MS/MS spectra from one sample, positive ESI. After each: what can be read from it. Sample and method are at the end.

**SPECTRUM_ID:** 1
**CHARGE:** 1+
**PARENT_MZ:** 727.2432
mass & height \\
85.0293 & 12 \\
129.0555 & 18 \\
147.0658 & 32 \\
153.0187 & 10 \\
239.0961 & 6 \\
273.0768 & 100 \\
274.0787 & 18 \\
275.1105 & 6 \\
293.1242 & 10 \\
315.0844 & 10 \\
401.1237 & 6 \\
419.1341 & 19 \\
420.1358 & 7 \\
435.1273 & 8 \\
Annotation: Composition C33H43O18+; not identified further. Likely class: Flavonoids. RT 151 s.
Peak assignments: 419.1341 = C21H23O9+; 401.1237 = C21H21O8+; 293.1242 = C12H21O8+; 273.0768 = C15H13O5+; 153.0187 = C7H5O4+; 147.0658 = C6H11O4+; 129.0555 = C6H9O3+; 85.0293 = C4H5O2+

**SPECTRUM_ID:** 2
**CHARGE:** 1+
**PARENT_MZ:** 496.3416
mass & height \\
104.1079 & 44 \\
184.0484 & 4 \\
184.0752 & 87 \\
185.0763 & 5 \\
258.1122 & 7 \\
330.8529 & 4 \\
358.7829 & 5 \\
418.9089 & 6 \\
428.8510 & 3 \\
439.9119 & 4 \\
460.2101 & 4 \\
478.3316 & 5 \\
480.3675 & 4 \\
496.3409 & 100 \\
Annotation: lysophosphatidylcholine; LPC 16:0; C24H50NO7P; [M+H]+. The spectrum gives chain length, not branching or attachment site. RT 439 s.
Peak assignments: 496.3409 = C24H51NO7P+ (precursor); 478.3316 = C24H49NO6P+ (loss of H2O); 258.1122 = C8H21NO6P+; 184.0752 = C5H15NO4P+; 104.1079 = C5H14NO+

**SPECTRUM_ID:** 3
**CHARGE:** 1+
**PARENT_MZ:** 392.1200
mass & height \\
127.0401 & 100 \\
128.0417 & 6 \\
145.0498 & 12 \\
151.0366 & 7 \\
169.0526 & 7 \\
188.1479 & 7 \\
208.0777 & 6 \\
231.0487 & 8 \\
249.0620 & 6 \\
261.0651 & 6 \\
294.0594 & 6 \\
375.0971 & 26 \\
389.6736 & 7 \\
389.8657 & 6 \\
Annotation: Composition C15H22NO11+; not identified further. Another ion of the same compound would help confirm this. RT 64 s.
Peak assignments: 249.0620 = C9H13O8+ (loss of C6H9NO3); 208.0777 = C14H10NO+ (loss of CH12O10); 145.0498 = C6H9O4+; 127.0401 = C6H7O3+

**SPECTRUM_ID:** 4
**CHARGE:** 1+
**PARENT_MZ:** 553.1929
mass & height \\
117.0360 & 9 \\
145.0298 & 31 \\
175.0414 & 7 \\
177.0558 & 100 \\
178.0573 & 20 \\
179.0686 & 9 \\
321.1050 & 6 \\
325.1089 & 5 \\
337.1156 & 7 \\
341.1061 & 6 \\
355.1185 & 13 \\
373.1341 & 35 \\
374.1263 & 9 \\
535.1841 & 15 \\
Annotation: Likely formula C26H32O13 ([M+H]+, ion C26H33O13+). RT 119 s.
Peak assignments: 535.1841 = C26H31O12+ (loss of H2O); 355.1185 = C20H19O6+ (loss of C6H14O7); 337.1156 = C13H21O10+; 325.1089 = C19H17O5+; 321.1050 = C9H21O12+; 177.0558 = C10H9O3+; 145.0298 = C9H5O2+

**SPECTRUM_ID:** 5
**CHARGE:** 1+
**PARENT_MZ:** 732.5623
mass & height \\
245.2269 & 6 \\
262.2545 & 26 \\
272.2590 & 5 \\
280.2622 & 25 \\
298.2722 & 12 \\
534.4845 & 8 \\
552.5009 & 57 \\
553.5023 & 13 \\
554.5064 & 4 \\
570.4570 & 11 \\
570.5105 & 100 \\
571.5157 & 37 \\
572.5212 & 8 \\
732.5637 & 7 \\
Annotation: Likely formula C40H77NO10 ([M+H]+, ion C40H78NO10+). Likely class: Sphingolipids. RT 673 s.
Peak assignments: 732.5637 = C40H78NO10+ (precursor); 570.5105 = C34H68NO5+ (loss of C6H10O5); 552.5009 = C34H66NO4+ (loss of C6H12O6); 272.2590 = C16H34NO2+; 262.2545 = C18H32N+; 245.2269 = C18H29+

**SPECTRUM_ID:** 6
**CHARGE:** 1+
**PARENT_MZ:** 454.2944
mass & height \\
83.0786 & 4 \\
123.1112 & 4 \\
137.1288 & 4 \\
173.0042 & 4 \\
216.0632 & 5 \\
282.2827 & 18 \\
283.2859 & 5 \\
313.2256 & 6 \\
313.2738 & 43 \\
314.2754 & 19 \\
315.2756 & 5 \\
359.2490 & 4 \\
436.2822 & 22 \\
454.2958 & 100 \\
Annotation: [M+H]+ of LPE 16:0, C21H44NO7P (rule-based lipid annotation). The spectrum gives chain length, not branching or attachment site. RT 430 s.

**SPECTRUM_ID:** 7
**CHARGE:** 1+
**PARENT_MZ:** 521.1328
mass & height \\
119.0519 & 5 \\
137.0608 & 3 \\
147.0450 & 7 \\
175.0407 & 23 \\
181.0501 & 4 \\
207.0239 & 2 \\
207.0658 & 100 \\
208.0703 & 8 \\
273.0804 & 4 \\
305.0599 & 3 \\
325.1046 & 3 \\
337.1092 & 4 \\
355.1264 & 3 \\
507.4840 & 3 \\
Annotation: Composition C24H25O13+; not identified further. RT 175 s.
Peak assignments: 337.1092 = C20H17O5+ (loss of C4H8O8); 207.0658 = C11H11O4+; 175.0407 = C10H7O3+; 147.0450 = C9H7O2+

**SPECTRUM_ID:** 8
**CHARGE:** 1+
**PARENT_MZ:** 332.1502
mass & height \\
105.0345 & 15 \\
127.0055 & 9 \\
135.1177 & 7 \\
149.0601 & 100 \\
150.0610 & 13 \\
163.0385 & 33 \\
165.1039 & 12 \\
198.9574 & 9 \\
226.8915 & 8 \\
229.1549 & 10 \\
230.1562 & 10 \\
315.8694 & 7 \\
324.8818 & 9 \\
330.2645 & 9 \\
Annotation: Composition C18H22NO5+; not identified further. RT 352 s.
Peak assignments: 149.0601 = C9H9O2+ (loss of C9H13NO3); 135.1177 = C10H15+ (loss of C8H7NO5); 105.0345 = C7H5O+

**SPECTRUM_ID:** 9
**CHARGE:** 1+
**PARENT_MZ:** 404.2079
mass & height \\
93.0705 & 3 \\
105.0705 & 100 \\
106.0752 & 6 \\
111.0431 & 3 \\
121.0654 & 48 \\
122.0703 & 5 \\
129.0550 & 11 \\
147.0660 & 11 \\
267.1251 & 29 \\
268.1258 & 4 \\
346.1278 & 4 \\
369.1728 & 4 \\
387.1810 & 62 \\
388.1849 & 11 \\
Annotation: Likely formula C22H26O6 ([M+NH4]+, ion C22H30NO6+). RT 322 s.
Peak assignments: 387.1810 = C22H27O6+ (loss of NH3); 267.1251 = C14H19O5+ (loss of C8H11NO); 147.0660 = C6H11O4+; 129.0550 = C6H9O3+; 121.0654 = C8H9O+; 105.0705 = C8H9+
Chance of each structure for C22H26O6 [M+NH4]+: Cc1ccc(C2OC3COC(c4ccc(C)cc4)OC3C(C(O)CO)O2)cc1 47%; Cc1cccc(C2OC3COC(c4cccc(C)c4)OC3C(C(O)CO)O2)c1 6%; Cc1ccccc1C1OC2COC(c3ccccc3C)OC2C(C(O)CO)O1 5%; Cc1ccc(C2OCC(C3OC(c4ccc(C)cc4)OC3C(O)CO)O2)cc1 4%; something else 38%

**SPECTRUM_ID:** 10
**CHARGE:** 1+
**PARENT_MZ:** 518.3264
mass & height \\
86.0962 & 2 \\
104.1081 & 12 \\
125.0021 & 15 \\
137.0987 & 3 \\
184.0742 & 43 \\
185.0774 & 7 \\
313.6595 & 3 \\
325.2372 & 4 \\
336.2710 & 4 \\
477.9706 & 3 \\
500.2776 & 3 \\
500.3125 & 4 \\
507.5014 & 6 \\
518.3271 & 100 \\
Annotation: Level 3: LPC 18:3 | C26H48NO7P | [M+H]+. RT 391 s.
Peak assignments: 518.3271 = C26H49NO7P+ (precursor); 336.2710 = C24H34N+ (loss of C2H15O7P); 184.0742 = C5H15NO4P+; 104.1081 = C5H14NO+; 86.0962 = C5H12N+

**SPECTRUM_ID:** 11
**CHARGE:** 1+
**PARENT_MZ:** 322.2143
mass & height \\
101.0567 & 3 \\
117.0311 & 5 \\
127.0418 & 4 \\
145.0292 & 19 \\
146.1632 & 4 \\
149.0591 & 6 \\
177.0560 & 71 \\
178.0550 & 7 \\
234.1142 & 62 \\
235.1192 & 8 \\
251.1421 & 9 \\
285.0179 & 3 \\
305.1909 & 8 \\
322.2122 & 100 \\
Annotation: Likely formula C17H27N3O3 ([M+H]+, ion C17H28N3O3+). Likely class: Phenols. RT 75 s.
Peak assignments: 322.2122 = C17H28N3O3+ (precursor); 234.1142 = C13H16NO3+ (loss of C4H12N2); 177.0560 = C10H9O3+ (loss of C7H19N3); 145.0292 = C9H5O2+ (loss of C8H23N3O)
Chance of each structure for C17H27N3O3 [M+H]+: COc1cc(C=CC(=O)NCCCNCCCCN)ccc1O (in silico) 18%; COc1cc(C=CC(=O)NCCCCNCCCN)ccc1O 15%; something else 67%

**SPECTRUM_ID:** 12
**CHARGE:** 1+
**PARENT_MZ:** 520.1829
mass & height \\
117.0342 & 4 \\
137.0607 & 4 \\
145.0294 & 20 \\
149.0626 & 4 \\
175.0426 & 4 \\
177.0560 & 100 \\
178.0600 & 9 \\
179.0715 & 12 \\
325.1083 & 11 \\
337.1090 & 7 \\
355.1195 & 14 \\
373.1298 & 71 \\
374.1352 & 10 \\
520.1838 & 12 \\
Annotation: Composition C25H30NO11+; not identified further. Likely class: Carboxylic acids and derivatives. RT 126 s.
Peak assignments: 520.1838 = C25H30NO11+ (precursor); 373.1298 = C20H21O7+ (loss of C5H9NO4); 355.1195 = C20H19O6+ (loss of C5H11NO5); 337.1090 = C20H17O5+ (loss of C5H13NO6); 325.1083 = C19H17O5+ (loss of C6H13NO6); 179.0715 = C10H11O3+; 177.0560 = C10H9O3+; 145.0294 = C9H5O2+

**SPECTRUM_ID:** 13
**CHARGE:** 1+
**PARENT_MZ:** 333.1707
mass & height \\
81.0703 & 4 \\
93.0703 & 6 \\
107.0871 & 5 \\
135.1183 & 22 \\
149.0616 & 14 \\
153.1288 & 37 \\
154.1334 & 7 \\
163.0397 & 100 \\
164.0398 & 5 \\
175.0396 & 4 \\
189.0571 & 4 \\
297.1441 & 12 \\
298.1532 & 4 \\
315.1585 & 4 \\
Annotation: Composition C19H25O5+; not identified further. Another ion of the same compound would help confirm this. RT 265 s.
Peak assignments: 163.0397 = C9H7O3+ (loss of C10H18O2); 153.1288 = C10H17O+ (loss of C9H8O4); 135.1183 = C10H15+ (loss of C9H10O5); 93.0703 = C7H9+

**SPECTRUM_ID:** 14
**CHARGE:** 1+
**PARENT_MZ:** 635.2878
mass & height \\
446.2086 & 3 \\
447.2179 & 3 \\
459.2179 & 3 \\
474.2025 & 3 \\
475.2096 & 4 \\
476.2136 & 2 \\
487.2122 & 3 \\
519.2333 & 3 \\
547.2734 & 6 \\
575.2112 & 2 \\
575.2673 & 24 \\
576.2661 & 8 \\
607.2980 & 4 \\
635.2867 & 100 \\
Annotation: Likely formula C37H38N4O6 ([M+H]+, ion C37H39N4O6+). Likely class: Tetrapyrroles and derivatives. RT 626 s.
Peak assignments: 635.2867 = C37H39N4O6+ (precursor); 576.2661 = C36H36N2O5+•; 575.2673 = C35H35N4O4+ (loss of C2H4O2); 547.2734 = C34H35N4O3+ (loss of C3H4O3); 519.2333 = C36H29N3O+•; 476.2136 = C34H26N3+ (loss of C3H13NO6); 459.2179 = C29H31O5+ (loss of C8H8N4O); 447.2179 = C28H31O5+ (loss of C9H8N4O); 446.2086 = C26H28N3O4+ (loss of C11H11NO2)

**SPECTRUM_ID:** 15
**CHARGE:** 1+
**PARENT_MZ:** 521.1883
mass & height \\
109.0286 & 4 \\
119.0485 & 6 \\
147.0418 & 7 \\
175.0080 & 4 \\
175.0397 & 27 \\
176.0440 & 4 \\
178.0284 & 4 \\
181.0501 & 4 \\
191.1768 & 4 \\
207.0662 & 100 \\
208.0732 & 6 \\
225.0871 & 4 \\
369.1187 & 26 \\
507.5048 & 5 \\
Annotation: Likely formula C22H32O14 ([M+H]+, ion C22H33O14+). Likely class: Fatty Acyls. RT 111 s.
Peak assignments: 369.1187 = C17H21O9+ (loss of C5H12O5); 207.0662 = C11H11O4+; 181.0501 = C9H9O4+; 175.0397 = C10H7O3+
Chance of each structure for C22H32O14 [M+H]+: COc1cc(C=CC(=O)OCC2OC(OCC(O)C(O)C(O)CO)C(O)C(O)C2O)cc(OC)c1O (in silico) 21%; something else 79%

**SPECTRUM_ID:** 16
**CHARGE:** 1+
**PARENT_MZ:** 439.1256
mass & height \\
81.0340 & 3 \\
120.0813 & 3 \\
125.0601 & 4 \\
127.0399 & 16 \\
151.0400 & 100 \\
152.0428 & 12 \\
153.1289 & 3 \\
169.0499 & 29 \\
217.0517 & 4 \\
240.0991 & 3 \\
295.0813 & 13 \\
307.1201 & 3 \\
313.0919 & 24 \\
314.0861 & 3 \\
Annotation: Likely formula C20H22O11 ([M+H]+, ion C20H23O11+). Likely class: Tannins. RT 120 s.
Peak assignments: 169.0499 = C8H9O4+; 151.0400 = C8H7O3+; 127.0399 = C6H7O3+; 125.0601 = C7H9O2+
Chance of each structure for C20H22O11 [M+H]+: COc1cc(C(=O)OCC2OC(Oc3cc(O)cc(O)c3)C(O)C(O)C2O)ccc1O 24%; COc1cc(C(=O)OCC2OC(Oc3c(C)occc3=O)C(O)C(O)C2O)ccc1O (in silico) 15%; something else 61%

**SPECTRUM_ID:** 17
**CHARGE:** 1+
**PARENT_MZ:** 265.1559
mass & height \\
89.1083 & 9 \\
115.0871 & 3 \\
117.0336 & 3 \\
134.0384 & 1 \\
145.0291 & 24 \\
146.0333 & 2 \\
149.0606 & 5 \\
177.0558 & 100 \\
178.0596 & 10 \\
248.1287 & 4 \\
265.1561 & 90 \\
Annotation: Neutral formula C14H20N2O3 ([M+H]+); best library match Feruloylputrescine, SMILES COc1cc(C=CC(=O)NCCCCN)ccc1O. Compound class: Phenylpropanoids and polyketides / Cinnamic acids and derivatives. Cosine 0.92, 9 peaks. RT 82 s.
Peak assignments: 265.1561 = C14H21N2O3+ (precursor); 248.1287 = C14H18NO3+ (loss of NH3); 177.0558 = C10H9O3+ feruloyl acylium; 149.0606 = C9H9O2+ (loss of C5H12N2O); 145.0291 = C9H5O2+ (loss of C5H16N2O); 117.0336 = C8H5O+ (loss of C6H16N2O2); 115.0871 = C5H11N2O+ (loss of C9H10O2); 89.1083 = C4H13N2+ (loss of C10H8O3)

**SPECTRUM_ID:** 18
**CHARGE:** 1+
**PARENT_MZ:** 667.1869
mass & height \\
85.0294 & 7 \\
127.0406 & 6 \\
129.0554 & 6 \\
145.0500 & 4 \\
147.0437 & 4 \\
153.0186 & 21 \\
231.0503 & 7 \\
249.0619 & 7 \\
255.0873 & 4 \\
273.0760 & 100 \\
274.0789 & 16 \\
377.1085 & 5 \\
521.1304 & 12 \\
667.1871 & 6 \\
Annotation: Composition C30H35O17+; not identified further. Likely class: Flavonoids. RT 184 s.
Peak assignments: 667.1871 = C30H35O17+ (precursor); 521.1304 = C24H25O13+ (loss of C6H10O4); 377.1085 = C15H21O11+; 273.0760 = C15H13O5+; 249.0619 = C9H13O8+; 231.0503 = C9H11O7+; 153.0186 = C7H5O4+; 145.0500 = C6H9O4+; 129.0554 = C6H9O3+; 85.0294 = C4H5O2+

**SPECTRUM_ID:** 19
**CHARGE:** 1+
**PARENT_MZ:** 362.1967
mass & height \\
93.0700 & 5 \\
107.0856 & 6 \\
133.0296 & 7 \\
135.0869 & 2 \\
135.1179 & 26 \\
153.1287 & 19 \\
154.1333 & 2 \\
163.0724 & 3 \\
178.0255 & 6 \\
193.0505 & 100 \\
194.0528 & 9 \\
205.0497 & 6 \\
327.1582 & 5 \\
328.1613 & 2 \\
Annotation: Likely formula C20H24O5 ([M+NH4]+, ion C20H28NO5+). Likely class: Coumarins and derivatives. RT 340 s.
Peak assignments: 205.0497 = C11H9O4+ (loss of C9H19NO); 193.0505 = C10H9O4+ (loss of C10H19NO); 153.1287 = C10H17O+; 135.1179 = C10H15+; 133.0296 = C8H5O2+; 107.0856 = C8H11+; 93.0700 = C7H9+

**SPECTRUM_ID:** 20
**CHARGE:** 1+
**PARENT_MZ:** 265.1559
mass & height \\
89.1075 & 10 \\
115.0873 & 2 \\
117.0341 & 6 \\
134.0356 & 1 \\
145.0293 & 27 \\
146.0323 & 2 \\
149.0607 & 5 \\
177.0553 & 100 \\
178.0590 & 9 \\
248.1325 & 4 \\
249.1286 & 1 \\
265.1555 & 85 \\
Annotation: Feruloylputrescine, C14H20N2O3, [M+H]+, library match (level 2). SMILES COc1cc(C=CC(=O)NCCCCN)ccc1O. Belongs to Phenylpropanoids and polyketides / Cinnamic acids and derivatives. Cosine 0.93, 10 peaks. RT 80 s.
Peak assignments: 265.1555 = C14H21N2O3+ (precursor); 177.0553 = C10H9O3+ feruloyl acylium; 149.0607 = C9H9O2+ (loss of C5H12N2O); 145.0293 = C9H5O2+ (loss of C5H16N2O); 117.0341 = C8H5O+ (loss of C6H16N2O2); 115.0873 = C5H11N2O+ (loss of C9H10O2); 89.1075 = C4H13N2+ (loss of C10H8O3)

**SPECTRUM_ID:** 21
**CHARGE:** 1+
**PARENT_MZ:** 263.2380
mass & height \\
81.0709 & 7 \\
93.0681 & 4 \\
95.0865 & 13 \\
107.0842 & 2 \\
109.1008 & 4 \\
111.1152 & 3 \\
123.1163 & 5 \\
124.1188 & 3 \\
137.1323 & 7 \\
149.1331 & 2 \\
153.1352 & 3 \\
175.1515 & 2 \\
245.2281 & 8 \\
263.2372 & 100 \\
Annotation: Composition C18H31O+; not identified further. RT 527 s.
Peak assignments: 263.2372 = C18H31O+ (precursor); 245.2281 = C18H29+ (loss of H2O); 149.1331 = C11H17+ (loss of C7H14O); 137.1323 = C10H17+ (loss of C8H14O); 109.1008 = C8H13+ (loss of C10H18O); 95.0865 = C7H11+ (loss of C11H20O); 81.0709 = C6H9+ (loss of C12H22O)

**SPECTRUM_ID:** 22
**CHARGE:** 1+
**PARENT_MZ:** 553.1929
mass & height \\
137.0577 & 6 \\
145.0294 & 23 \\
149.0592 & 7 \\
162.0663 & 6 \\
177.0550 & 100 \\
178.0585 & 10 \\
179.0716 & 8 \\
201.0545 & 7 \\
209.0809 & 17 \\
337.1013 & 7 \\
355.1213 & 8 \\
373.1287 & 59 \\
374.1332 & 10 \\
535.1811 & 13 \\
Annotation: Likely formula C26H32O13 ([M+H]+, ion C26H33O13+). RT 124 s.
Peak assignments: 373.1287 = C20H21O7+ (loss of C6H12O6); 209.0809 = C11H13O4+; 179.0716 = C10H11O3+; 177.0550 = C10H9O3+; 145.0294 = C9H5O2+

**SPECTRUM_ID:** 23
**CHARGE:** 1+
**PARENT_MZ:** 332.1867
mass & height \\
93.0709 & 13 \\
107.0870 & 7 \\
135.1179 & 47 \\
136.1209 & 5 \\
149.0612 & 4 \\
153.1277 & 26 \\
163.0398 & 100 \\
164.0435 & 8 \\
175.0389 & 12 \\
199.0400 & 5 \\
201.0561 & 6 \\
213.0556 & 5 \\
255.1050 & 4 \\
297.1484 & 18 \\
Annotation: Likely formula C19H22O4 ([M+NH4]+, ion C19H26NO4+). RT 371 s.
Peak assignments: 201.0561 = C12H9O3+ (loss of C7H17NO); 175.0389 = C10H7O3+ (loss of C9H19NO); 163.0398 = C9H7O3+ (loss of C10H19NO); 153.1277 = C10H17O+ (loss of C9H9NO3); 149.0612 = C9H9O2+ (loss of C10H17NO2); 135.1179 = C10H15+ (loss of C9H11NO4); 107.0870 = C8H11+; 93.0709 = C7H9+
Chance of each structure for C19H22O4 [M+NH4]+: CC(=CCOc1ccc2ccc(=O)oc2c1)CCC1OC1(C)C 10%; C=C(C)C(O)CCC(C)=CCOc1ccc2ccc(=O)oc2c1 3%; something else 87%

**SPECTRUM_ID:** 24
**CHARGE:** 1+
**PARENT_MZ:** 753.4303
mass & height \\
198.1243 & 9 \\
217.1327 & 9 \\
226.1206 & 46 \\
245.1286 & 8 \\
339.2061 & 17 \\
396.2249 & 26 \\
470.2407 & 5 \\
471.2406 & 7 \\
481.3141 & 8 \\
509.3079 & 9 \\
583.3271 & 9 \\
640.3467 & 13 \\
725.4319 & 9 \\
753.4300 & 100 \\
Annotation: Composition C38H57N8O8+; not identified further. Likely class: Carboxylic acids and derivatives. RT 270 s.
Peak assignments: 753.4300 = C38H57N8O8+ (precursor); 640.3467 = C32H46N7O7+ (loss of C6H11NO); 339.2061 = C17H23N8+; 245.1286 = C12H15N5O+•; 226.1206 = C10H16N3O3+; 198.1243 = C9H16N3O2+

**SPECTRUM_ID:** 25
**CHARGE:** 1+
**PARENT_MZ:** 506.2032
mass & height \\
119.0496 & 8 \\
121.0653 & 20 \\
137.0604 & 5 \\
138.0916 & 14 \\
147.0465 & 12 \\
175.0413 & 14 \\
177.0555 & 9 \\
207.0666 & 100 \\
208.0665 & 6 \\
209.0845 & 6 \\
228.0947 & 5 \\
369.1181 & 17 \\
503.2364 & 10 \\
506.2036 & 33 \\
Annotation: Likely formula C25H31NO10 ([M+H]+, ion C25H32NO10+). RT 132 s.
Peak assignments: 506.2036 = C25H32NO10+ (precursor); 207.0666 = C11H11O4+; 177.0555 = C10H9O3+; 138.0916 = C8H12NO+; 137.0604 = C8H9O2+; 121.0653 = C8H9O+; 119.0496 = C8H7O+
Chance of each structure for C25H31NO10 [M+H]+: COc1cc(C=CC(=O)OCC2OC(Oc3ccc(CCN)cc3)C(O)C(O)C2O)cc(OC)c1O (in silico) 19%; something else 81%

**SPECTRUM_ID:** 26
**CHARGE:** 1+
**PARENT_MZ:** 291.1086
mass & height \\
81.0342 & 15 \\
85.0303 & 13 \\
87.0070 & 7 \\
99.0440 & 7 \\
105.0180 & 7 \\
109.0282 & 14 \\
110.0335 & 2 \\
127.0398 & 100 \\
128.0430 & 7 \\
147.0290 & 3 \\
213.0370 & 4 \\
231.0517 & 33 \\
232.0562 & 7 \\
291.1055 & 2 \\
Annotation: Composition C12H19O8+; not identified further. Likely class: Organooxygen compounds. RT 83 s.
Peak assignments: 291.1055 = C12H19O8+ (precursor); 231.0517 = C9H11O7+ (loss of C3H8O); 127.0398 = C6H7O3+ (loss of C6H12O5); 109.0282 = C6H5O2+ (loss of C6H14O6); 105.0180 = C3H5O4+ (loss of C9H14O4); 99.0440 = C5H7O2+ (loss of C7H12O6); 81.0342 = C5H5O+
Chance of each structure for C12H20O9 [M+H-H2O]+: CC(C)OC1OC(COC(=O)CC(=O)O)C(O)C(O)C1O (in silico) 18%; something else 82%

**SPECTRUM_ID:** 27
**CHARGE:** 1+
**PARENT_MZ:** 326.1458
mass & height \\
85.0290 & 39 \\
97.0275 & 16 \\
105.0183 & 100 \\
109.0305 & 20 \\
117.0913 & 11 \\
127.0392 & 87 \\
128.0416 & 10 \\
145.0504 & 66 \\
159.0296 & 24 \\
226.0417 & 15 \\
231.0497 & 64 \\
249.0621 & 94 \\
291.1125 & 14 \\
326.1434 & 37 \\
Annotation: Likely formula C12H20O9 ([M+NH4]+, ion C12H24NO9+). Likely class: Organooxygen compounds. RT 81 s.
Peak assignments: 326.1434 = C12H24NO9+ (precursor); 249.0621 = C9H13O8+ (loss of C3H11NO); 159.0296 = C6H7O5+ (loss of C6H17NO4); 145.0504 = C6H9O4+ (loss of C6H15NO5); 127.0392 = C6H7O3+ (loss of C6H17NO6); 117.0913 = C6H13O2+; 105.0183 = C3H5O4+; 85.0290 = C4H5O2+
Chance of each structure for C12H20O9 [M+NH4]+: CC(C)OC1OC(COC(=O)CC(=O)O)C(O)C(O)C1O (in silico) 9%; CCCOC1OC(COC(=O)CC(=O)O)C(O)C(O)C1O (in silico) 5%; something else 86%

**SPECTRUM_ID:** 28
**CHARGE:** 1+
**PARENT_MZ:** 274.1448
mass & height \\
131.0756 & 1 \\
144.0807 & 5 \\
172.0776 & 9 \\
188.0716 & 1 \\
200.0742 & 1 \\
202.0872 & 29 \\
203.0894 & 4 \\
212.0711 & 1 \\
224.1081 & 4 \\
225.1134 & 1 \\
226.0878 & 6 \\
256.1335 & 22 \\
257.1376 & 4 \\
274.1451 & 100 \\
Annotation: Likely formula C16H19NO3 ([M+H]+, ion C16H20NO3+). Likely class: Quinolines and derivatives. RT 115 s.
Peak assignments: 274.1451 = C16H20NO3+ (precursor); 256.1335 = C16H18NO2+ (loss of H2O); 226.0878 = C14H12NO2+ (loss of C2H8O); 224.1081 = C15H14NO+ (loss of CH6O2); 212.0711 = C13H10NO2+ (loss of C3H10O); 202.0872 = C12H12NO2+ (loss of C4H8O); 188.0716 = C11H10NO2+ (loss of C5H10O); 144.0807 = C10H10N+ (loss of C6H10O3)
Chance of each structure: COc1c(CC2OC2(C)C)c(=O)n(C)c2ccccc12 as [M+H]+ 14%; Edulinine, COc1c(CC(O)C(C)(C)O)c(=O)n(C)c2ccccc12 as [M+H-H2O]+ 11%; Orijanone, COc1c(CC(=O)C(C)C)c(=O)n(C)c2ccccc12 as [M+H]+ 11%; COc1c2c(nc3c(C)cccc13)OC(C(C)(C)O)C2 as [M+H]+ (in silico) 6%; something else 58%

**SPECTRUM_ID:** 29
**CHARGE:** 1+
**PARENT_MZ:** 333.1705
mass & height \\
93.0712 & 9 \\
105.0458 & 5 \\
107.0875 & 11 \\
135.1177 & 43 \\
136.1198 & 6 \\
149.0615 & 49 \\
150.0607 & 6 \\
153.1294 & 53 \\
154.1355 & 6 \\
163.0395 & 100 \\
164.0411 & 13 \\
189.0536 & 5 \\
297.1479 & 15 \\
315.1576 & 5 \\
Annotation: Composition C19H25O5+; not identified further. Another ion of the same compound would help confirm this. RT 264 s.
Peak assignments: 163.0395 = C9H7O3+ (loss of C10H18O2); 135.1177 = C10H15+ (loss of C9H10O5); 93.0712 = C7H9+

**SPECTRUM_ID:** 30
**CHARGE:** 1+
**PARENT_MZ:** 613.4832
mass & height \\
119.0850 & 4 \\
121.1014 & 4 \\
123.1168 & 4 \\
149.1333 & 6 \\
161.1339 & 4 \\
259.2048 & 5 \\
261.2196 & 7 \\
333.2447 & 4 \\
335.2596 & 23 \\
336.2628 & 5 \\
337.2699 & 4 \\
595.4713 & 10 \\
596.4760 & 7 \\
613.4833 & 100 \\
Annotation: Likely formula C39H64O5 ([M+H]+, ion C39H65O5+). Likely class: Glycerolipids. RT 671 s.
Peak assignments: 613.4833 = C39H65O5+ (precursor); 335.2596 = C21H35O3+; 333.2447 = C21H33O3+; 161.1339 = C12H17+; 149.1333 = C11H17+; 123.1168 = C9H15+; 121.1014 = C9H13+

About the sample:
Species: Citrus sinensis
Mass spectrometer: maXis 4G
Preparation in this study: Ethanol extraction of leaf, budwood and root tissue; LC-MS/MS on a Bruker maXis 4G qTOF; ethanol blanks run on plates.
Sample metadata: material: Budwood; strain: Ruby Red scion; health: Non-Survivor; disease rating: 1; genotype: rootstock 897 (Cleo x Flying Dragon Trifoliate); extract: ethanol; setting: orchard grove
Dataset: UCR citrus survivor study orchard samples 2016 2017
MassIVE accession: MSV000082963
